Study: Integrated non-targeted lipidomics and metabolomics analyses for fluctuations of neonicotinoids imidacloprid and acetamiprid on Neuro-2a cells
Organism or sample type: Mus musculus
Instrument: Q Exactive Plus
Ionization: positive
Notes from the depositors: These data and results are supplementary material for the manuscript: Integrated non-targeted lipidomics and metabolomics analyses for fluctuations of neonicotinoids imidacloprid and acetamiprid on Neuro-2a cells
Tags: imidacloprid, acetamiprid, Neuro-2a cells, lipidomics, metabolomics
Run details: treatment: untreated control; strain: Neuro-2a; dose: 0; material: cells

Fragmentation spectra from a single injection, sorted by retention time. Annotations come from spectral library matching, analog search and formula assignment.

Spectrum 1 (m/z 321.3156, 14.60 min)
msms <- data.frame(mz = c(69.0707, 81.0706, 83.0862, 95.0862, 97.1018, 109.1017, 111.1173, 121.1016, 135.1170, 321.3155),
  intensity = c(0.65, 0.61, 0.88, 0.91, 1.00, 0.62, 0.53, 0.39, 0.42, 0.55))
The ion is C22H41O+. Class: Fatty Acyls.
Peaks: 69.0707: C5H9+; 81.0706: C6H9+; 83.0862: C6H11+; 95.0862: C7H11+; 97.1018: C7H13+; 109.1017: C8H13+; 111.1173: C8H15+; 121.1016: C9H13+; 135.1170: C10H15+; 321.3155: C22H41O+ (precursor)

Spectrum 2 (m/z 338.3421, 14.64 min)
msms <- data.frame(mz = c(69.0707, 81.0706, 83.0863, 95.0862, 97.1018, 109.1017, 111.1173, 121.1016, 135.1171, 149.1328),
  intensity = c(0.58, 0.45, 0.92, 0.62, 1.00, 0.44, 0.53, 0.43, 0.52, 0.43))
The ion is C22H44NO+. Class: Fatty Acyls.
Peaks: 69.0707: C5H9+; 81.0706: C6H9+; 83.0863: C6H11+; 95.0862: C7H11+; 97.1018: C7H13+; 109.1017: C8H13+; 111.1173: C8H15+; 121.1016: C9H13+; 135.1171: C10H15+; 149.1328: C11H17+

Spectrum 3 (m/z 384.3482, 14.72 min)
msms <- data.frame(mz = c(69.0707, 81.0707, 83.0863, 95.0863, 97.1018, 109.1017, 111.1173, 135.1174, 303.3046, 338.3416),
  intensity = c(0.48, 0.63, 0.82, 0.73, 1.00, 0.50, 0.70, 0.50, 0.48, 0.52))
Ion C23H46NO3+, likely [M+H]+ of C23H45NO3; structure open.
Peaks: 69.0707: C5H9+; 81.0707: C6H9+; 83.0863: C6H11+; 95.0863: C7H11+; 97.1018: C7H13+; 109.1017: C8H13+; 111.1173: C8H15+; 135.1174: C10H15+

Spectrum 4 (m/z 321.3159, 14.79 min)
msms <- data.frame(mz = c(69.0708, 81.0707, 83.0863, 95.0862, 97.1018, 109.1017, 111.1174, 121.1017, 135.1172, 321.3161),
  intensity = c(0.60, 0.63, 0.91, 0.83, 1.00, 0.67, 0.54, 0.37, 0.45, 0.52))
The ion is C22H41O+.
Peaks: 69.0708: C5H9+; 81.0707: C6H9+; 83.0863: C6H11+; 95.0862: C7H11+; 97.1018: C7H13+; 109.1017: C8H13+; 111.1174: C8H15+; 121.1017: C9H13+; 135.1172: C10H15+; 321.3161: C22H41O+ (precursor)

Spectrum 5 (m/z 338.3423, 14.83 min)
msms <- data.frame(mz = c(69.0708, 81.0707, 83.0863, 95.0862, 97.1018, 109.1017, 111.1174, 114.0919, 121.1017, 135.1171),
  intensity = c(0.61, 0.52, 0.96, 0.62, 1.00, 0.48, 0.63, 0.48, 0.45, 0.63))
C22H43NO, seen as [M+H]+: FA 22:1 amide. Compound class: fatty acid amide.
Peaks: 69.0708: C5H9+; 81.0707: C6H9+; 83.0863: C6H11+; 95.0862: C7H11+; 97.1018: C7H13+; 109.1017: C8H13+; 111.1174: C8H15+; 114.0919: C6H12NO+; 121.1017: C9H13+; 135.1171: C10H15+

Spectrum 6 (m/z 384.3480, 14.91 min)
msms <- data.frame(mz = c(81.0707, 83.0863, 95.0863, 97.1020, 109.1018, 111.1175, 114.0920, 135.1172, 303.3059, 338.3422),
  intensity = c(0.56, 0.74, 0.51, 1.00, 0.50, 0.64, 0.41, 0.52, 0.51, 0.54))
Ion C23H46NO3+, likely [M+H]+ of C23H45NO3; structure open.
Peaks: 81.0707: C6H9+; 83.0863: C6H11+; 95.0863: C7H11+; 97.1020: C7H13+; 109.1018: C8H13+; 111.1175: C8H15+; 114.0920: C6H12NO+; 135.1172: C10H15+; 303.3059: C22H39+; 338.3422: C22H44NO+

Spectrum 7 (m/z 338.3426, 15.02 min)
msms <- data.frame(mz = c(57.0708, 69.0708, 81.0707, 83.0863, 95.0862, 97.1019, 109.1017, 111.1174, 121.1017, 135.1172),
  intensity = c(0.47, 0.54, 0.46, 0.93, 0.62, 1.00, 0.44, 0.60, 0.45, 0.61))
C22H43NO, seen as [M+H]+: FA 22:1 amide. (fatty acid amide).
Peaks: 57.0708: C4H9+; 69.0708: C5H9+; 81.0707: C6H9+; 83.0863: C6H11+; 95.0862: C7H11+; 97.1019: C7H13+; 109.1017: C8H13+; 111.1174: C8H15+; 121.1017: C9H13+; 135.1172: C10H15+

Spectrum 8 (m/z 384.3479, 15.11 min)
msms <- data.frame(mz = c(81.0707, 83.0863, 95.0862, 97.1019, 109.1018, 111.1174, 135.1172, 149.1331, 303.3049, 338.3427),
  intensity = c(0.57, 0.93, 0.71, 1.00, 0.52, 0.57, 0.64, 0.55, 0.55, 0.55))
The ion is C23H46NO3+.
Peaks: 81.0707: C6H9+; 83.0863: C6H11+; 95.0862: C7H11+; 97.1019: C7H13+; 109.1018: C8H13+; 111.1174: C8H15+; 135.1172: C10H15+; 149.1331: C11H17+; 303.3049: C22H39+; 338.3427: C22H44NO+

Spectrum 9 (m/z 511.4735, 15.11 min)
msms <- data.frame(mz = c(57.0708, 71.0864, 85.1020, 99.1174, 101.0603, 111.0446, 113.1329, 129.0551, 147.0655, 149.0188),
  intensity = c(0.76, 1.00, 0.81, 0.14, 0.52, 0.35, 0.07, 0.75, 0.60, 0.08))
The ion is C32H63O4+. Class: Fatty Acyls.
Peaks: 57.0708: C4H9+; 71.0864: C5H11+; 85.1020: C6H13+; 99.1174: C7H15+; 101.0603: C5H9O2+; 111.0446: C6H7O2+; 113.1329: C8H17+; 129.0551: C6H9O3+; 147.0655: C6H11O4+

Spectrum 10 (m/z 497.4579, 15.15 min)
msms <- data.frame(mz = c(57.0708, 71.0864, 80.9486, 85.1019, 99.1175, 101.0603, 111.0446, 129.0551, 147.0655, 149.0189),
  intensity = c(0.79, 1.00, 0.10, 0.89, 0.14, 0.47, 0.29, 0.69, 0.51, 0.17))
Formula only (level 4): C31H60O4, [M+H]+.
Peaks: 57.0708: C4H9+; 71.0864: C5H11+; 85.1019: C6H13+; 99.1175: C7H15+; 101.0603: C5H9O2+; 111.0446: C6H7O2+; 129.0551: C6H9O3+; 147.0655: C6H11O4+

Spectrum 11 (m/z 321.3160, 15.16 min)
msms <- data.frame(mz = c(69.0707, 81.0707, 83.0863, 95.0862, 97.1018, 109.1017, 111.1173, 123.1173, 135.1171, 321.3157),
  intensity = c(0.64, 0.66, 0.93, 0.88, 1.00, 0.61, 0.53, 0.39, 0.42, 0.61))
The ion is C22H41O+.
Peaks: 69.0707: C5H9+; 81.0707: C6H9+; 83.0863: C6H11+; 95.0862: C7H11+; 97.1018: C7H13+; 109.1017: C8H13+; 111.1173: C8H15+; 135.1171: C10H15+; 321.3157: C22H41O+ (precursor)

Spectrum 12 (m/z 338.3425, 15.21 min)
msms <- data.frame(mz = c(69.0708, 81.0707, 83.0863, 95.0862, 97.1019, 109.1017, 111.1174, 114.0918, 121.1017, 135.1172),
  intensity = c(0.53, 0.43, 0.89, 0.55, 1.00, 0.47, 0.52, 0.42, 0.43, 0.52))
The ion is C22H44NO+. Class: Fatty Acyls.
Peaks: 69.0708: C5H9+; 81.0707: C6H9+; 83.0863: C6H11+; 95.0862: C7H11+; 97.1019: C7H13+; 109.1017: C8H13+; 111.1174: C8H15+; 114.0918: C6H12NO+; 121.1017: C9H13+; 135.1172: C10H15+

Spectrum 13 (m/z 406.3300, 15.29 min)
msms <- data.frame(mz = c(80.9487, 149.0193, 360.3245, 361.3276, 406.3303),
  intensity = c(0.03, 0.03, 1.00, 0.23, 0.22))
The ion is C23H45NNaO3+. Another ion of the same compound would help confirm this.
Peaks: 360.3245: C22H43NNaO+; 406.3303: C23H45NNaO3+ (precursor)

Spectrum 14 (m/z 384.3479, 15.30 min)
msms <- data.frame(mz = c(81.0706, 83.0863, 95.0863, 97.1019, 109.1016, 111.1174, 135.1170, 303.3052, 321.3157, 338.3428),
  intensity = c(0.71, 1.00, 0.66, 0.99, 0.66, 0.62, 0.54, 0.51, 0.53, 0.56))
Ion C23H46NO3+, likely [M+H]+ of C23H45NO3; structure open.
Peaks: 81.0706: C6H9+; 83.0863: C6H11+; 95.0863: C7H11+; 97.1019: C7H13+; 109.1016: C8H13+; 111.1174: C8H15+; 135.1170: C10H15+; 303.3052: C22H39+; 321.3157: C22H41O+; 338.3428: C22H44NO+

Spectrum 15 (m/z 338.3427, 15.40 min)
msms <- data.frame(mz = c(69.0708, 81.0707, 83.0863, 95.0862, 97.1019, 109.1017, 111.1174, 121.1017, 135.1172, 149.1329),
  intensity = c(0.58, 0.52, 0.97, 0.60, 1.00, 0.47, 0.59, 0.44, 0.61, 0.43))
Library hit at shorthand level: FA 22:1 amide | C22H43NO | [M+H]+. Belongs to fatty acid amide.
Peaks: 69.0708: C5H9+; 81.0707: C6H9+; 83.0863: C6H11+; 95.0862: C7H11+; 97.1019: C7H13+; 109.1017: C8H13+; 111.1174: C8H15+; 121.1017: C9H13+; 135.1172: C10H15+; 149.1329: C11H17+

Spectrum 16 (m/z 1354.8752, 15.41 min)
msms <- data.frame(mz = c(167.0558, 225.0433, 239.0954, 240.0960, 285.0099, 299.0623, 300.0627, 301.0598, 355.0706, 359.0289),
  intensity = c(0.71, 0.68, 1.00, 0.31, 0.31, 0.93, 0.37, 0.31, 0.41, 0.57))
Not annotated.

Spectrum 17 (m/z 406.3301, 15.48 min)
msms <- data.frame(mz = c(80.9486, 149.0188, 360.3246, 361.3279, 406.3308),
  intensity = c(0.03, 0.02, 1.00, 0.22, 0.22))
The ion is C23H45NNaO3+. Another ion of the same compound would help confirm this.
Peaks: 360.3246: C22H43NNaO+; 406.3308: C23H45NNaO3+ (precursor)

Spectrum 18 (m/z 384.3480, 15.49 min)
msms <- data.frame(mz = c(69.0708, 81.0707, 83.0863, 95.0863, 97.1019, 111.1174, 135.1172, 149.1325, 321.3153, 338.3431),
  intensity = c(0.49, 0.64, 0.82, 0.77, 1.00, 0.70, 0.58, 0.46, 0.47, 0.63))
Ion C23H46NO3+, likely [M+H]+ of C23H45NO3; structure open.
Peaks: 69.0708: C5H9+; 81.0707: C6H9+; 83.0863: C6H11+; 95.0863: C7H11+; 97.1019: C7H13+; 111.1174: C8H15+; 135.1172: C10H15+; 149.1325: C11H17+; 338.3431: C22H44NO+

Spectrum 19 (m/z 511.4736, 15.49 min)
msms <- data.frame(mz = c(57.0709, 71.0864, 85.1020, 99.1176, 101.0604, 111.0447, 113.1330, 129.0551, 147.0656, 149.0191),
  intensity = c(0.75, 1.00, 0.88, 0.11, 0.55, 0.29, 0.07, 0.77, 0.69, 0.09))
The ion is C32H63O4+. Class: Fatty Acyls.
Peaks: 57.0709: C4H9+; 71.0864: C5H11+; 85.1020: C6H13+; 99.1176: C7H15+; 101.0604: C5H9O2+; 111.0447: C6H7O2+; 113.1330: C8H17+; 129.0551: C6H9O3+; 147.0656: C6H11O4+

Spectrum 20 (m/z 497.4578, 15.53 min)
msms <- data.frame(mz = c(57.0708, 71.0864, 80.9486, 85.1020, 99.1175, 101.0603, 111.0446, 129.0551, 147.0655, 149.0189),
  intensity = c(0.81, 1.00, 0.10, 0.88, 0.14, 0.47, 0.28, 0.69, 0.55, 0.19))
Level 4: C31H60O4 | [M+H]+.
Peaks: 57.0708: C4H9+; 71.0864: C5H11+; 85.1020: C6H13+; 99.1175: C7H15+; 101.0603: C5H9O2+; 111.0446: C6H7O2+; 129.0551: C6H9O3+; 147.0655: C6H11O4+

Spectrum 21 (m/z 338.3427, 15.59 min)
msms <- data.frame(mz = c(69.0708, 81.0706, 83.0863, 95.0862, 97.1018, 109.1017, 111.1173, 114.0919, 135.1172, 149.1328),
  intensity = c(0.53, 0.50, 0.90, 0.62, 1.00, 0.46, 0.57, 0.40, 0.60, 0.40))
[M+H]+ of FA 22:1 amide, C22H43NO; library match, given at the level the spectrum supports. Compound class: fatty acid amide.
Peaks: 69.0708: C5H9+; 81.0706: C6H9+; 83.0863: C6H11+; 95.0862: C7H11+; 97.1018: C7H13+; 109.1017: C8H13+; 111.1173: C8H15+; 114.0919: C6H12NO+; 135.1172: C10H15+; 149.1328: C11H17+

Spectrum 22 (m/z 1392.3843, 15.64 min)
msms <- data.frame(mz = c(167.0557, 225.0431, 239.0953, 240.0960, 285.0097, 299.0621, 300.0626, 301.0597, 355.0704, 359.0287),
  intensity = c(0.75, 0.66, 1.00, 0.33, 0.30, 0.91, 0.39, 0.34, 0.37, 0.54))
Unassigned.

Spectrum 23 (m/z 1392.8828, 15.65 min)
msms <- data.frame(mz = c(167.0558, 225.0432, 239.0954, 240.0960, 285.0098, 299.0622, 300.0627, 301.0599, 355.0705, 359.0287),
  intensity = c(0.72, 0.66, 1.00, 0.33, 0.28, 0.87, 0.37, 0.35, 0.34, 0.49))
No confident match or formula.

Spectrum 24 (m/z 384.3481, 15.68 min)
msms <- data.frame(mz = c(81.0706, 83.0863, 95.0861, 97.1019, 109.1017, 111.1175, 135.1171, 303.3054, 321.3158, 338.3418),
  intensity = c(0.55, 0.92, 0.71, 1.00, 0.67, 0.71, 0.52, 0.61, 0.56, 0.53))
Ion C23H46NO3+, likely [M+H]+ of C23H45NO3; structure open.
Peaks: 81.0706: C6H9+; 83.0863: C6H11+; 95.0861: C7H11+; 97.1019: C7H13+; 109.1017: C8H13+; 111.1175: C8H15+; 135.1171: C10H15+; 303.3054: C22H39+; 321.3158: C22H41O+

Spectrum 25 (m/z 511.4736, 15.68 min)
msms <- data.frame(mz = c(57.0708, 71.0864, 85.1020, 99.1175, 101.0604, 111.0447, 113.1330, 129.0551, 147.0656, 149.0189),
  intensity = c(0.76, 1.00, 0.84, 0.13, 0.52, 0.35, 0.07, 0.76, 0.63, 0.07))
The ion is C32H63O4+. Class: Fatty Acyls.
Peaks: 57.0708: C4H9+; 71.0864: C5H11+; 85.1020: C6H13+; 99.1175: C7H15+; 101.0604: C5H9O2+; 111.0447: C6H7O2+; 113.1330: C8H17+; 129.0551: C6H9O3+; 147.0656: C6H11O4+

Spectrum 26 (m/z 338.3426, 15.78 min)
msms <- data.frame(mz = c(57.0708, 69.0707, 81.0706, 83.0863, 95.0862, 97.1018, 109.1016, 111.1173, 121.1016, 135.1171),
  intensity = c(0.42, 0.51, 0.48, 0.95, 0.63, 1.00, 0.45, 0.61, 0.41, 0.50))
[M+H]+ of FA 22:1 amide, C22H43NO; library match, given at the level the spectrum supports. Class: fatty acid amide.
Peaks: 57.0708: C4H9+; 69.0707: C5H9+; 81.0706: C6H9+; 83.0863: C6H11+; 95.0862: C7H11+; 97.1018: C7H13+; 109.1016: C8H13+; 111.1173: C8H15+; 121.1016: C9H13+; 135.1171: C10H15+

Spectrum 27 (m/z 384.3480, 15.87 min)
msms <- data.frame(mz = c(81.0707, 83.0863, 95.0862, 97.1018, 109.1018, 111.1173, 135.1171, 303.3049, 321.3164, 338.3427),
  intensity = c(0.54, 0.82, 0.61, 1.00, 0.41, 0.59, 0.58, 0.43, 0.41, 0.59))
Ion C23H46NO3+, likely [M+H]+ of C23H45NO3; structure open.
Possible structures for C23H45NO3 [M+H]+ (probability): 23-amino-23-oxotricosanoic acid, NC(=O)CCCCCCCCCCCCCCCCCCCCCC(=O)O: 0.14; other: 0.86
Peaks: 81.0707: C6H9+; 83.0863: C6H11+; 95.0862: C7H11+; 97.1018: C7H13+; 109.1018: C8H13+; 111.1173: C8H15+; 135.1171: C10H15+; 303.3049: C22H39+; 321.3164: C22H41O+; 338.3427: C22H44NO+

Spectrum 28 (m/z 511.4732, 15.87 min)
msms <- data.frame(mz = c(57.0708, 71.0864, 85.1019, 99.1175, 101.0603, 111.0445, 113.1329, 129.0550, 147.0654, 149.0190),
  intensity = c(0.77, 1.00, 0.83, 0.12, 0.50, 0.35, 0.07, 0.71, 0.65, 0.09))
The ion is C32H63O4+. Class: Fatty Acyls.
Peaks: 57.0708: C4H9+; 71.0864: C5H11+; 85.1019: C6H13+; 99.1175: C7H15+; 101.0603: C5H9O2+; 111.0445: C6H7O2+; 113.1329: C8H17+; 129.0550: C6H9O3+; 147.0654: C6H11O4+

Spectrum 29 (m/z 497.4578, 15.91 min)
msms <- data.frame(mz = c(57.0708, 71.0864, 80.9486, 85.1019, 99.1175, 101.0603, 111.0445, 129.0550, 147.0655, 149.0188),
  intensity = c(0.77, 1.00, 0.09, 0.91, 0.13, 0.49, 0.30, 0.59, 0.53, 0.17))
Level 4: C31H60O4 | [M+H]+.
Peaks: 57.0708: C4H9+; 71.0864: C5H11+; 85.1019: C6H13+; 99.1175: C7H15+; 101.0603: C5H9O2+; 111.0445: C6H7O2+; 129.0550: C6H9O3+; 147.0655: C6H11O4+

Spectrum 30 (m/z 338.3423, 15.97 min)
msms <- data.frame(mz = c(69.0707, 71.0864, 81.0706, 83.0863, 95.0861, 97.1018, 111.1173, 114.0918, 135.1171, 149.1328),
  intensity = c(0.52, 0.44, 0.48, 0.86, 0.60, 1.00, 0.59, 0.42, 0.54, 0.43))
The ion is C22H44NO+. Class: Fatty Acyls.
Peaks: 69.0707: C5H9+; 71.0864: C5H11+; 81.0706: C6H9+; 83.0863: C6H11+; 95.0861: C7H11+; 97.1018: C7H13+; 111.1173: C8H15+; 114.0918: C6H12NO+; 135.1171: C10H15+; 149.1328: C11H17+

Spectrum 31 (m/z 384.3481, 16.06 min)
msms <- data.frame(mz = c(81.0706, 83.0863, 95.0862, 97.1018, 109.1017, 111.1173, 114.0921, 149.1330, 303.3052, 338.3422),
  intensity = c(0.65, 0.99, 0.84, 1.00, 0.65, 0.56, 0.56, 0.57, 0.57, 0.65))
Ion C23H46NO3+, likely [M+H]+ of C23H45NO3; structure open.
Peaks: 81.0706: C6H9+; 83.0863: C6H11+; 95.0862: C7H11+; 97.1018: C7H13+; 109.1017: C8H13+; 111.1173: C8H15+; 114.0921: C6H12NO+; 149.1330: C11H17+; 303.3052: C22H39+; 338.3422: C22H44NO+

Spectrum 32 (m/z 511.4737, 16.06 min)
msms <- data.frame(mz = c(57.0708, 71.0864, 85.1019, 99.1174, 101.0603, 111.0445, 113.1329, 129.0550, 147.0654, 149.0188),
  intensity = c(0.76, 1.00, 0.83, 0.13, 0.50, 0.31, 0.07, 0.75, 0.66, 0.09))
The ion is C32H63O4+. Class: Fatty Acyls.
Peaks: 57.0708: C4H9+; 71.0864: C5H11+; 85.1019: C6H13+; 99.1174: C7H15+; 101.0603: C5H9O2+; 111.0445: C6H7O2+; 113.1329: C8H17+; 129.0550: C6H9O3+; 147.0654: C6H11O4+

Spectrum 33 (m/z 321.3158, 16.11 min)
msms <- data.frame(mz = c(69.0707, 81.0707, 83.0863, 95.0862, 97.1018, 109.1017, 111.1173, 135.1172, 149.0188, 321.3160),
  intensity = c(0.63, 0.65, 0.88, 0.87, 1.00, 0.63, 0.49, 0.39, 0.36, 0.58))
The ion is C22H41O+.
Peaks: 69.0707: C5H9+; 81.0707: C6H9+; 83.0863: C6H11+; 95.0862: C7H11+; 97.1018: C7H13+; 109.1017: C8H13+; 111.1173: C8H15+; 135.1172: C10H15+; 321.3160: C22H41O+ (precursor)

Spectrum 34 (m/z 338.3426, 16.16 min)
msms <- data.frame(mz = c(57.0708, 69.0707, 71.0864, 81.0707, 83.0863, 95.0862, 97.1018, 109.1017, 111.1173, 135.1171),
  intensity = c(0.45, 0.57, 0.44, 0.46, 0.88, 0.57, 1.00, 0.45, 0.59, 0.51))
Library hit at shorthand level: FA 22:1 amide | C22H43NO | [M+H]+. (fatty acid amide).
Peaks: 57.0708: C4H9+; 69.0707: C5H9+; 71.0864: C5H11+; 81.0707: C6H9+; 83.0863: C6H11+; 95.0862: C7H11+; 97.1018: C7H13+; 109.1017: C8H13+; 111.1173: C8H15+; 135.1171: C10H15+

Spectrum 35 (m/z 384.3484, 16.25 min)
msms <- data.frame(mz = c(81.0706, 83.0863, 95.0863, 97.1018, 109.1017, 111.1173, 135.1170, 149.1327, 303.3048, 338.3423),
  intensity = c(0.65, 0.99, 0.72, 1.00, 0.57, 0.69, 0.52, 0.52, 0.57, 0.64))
The ion is C23H46NO3+.
Peaks: 81.0706: C6H9+; 83.0863: C6H11+; 95.0863: C7H11+; 97.1018: C7H13+; 109.1017: C8H13+; 111.1173: C8H15+; 135.1170: C10H15+; 149.1327: C11H17+; 303.3048: C22H39+; 338.3423: C22H44NO+

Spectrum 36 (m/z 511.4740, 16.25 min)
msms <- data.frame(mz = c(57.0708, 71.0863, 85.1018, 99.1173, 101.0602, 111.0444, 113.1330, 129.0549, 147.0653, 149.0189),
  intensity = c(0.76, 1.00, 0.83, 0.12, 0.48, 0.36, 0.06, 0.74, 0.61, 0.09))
The ion is C32H63O4+. Class: Fatty Acyls.
Peaks: 57.0708: C4H9+; 71.0863: C5H11+; 85.1018: C6H13+; 99.1173: C7H15+; 101.0602: C5H9O2+; 111.0444: C6H7O2+; 113.1330: C8H17+; 129.0549: C6H9O3+; 147.0653: C6H11O4+

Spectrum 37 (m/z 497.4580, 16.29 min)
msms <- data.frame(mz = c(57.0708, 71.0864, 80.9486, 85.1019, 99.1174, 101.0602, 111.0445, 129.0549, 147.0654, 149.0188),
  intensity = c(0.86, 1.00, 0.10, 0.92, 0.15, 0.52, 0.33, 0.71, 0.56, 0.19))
Formula only (level 4): C31H60O4, [M+H]+.
Peaks: 57.0708: C4H9+; 71.0864: C5H11+; 85.1019: C6H13+; 99.1174: C7H15+; 101.0602: C5H9O2+; 111.0445: C6H7O2+; 129.0549: C6H9O3+; 147.0654: C6H11O4+

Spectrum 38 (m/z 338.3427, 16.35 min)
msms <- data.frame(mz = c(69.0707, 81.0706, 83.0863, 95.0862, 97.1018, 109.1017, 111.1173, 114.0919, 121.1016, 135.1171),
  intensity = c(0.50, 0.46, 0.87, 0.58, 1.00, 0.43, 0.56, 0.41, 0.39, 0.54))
The ion is C22H44NO+. Class: Fatty Acyls.
Peaks: 69.0707: C5H9+; 81.0706: C6H9+; 83.0863: C6H11+; 95.0862: C7H11+; 97.1018: C7H13+; 109.1017: C8H13+; 111.1173: C8H15+; 114.0919: C6H12NO+; 121.1016: C9H13+; 135.1171: C10H15+
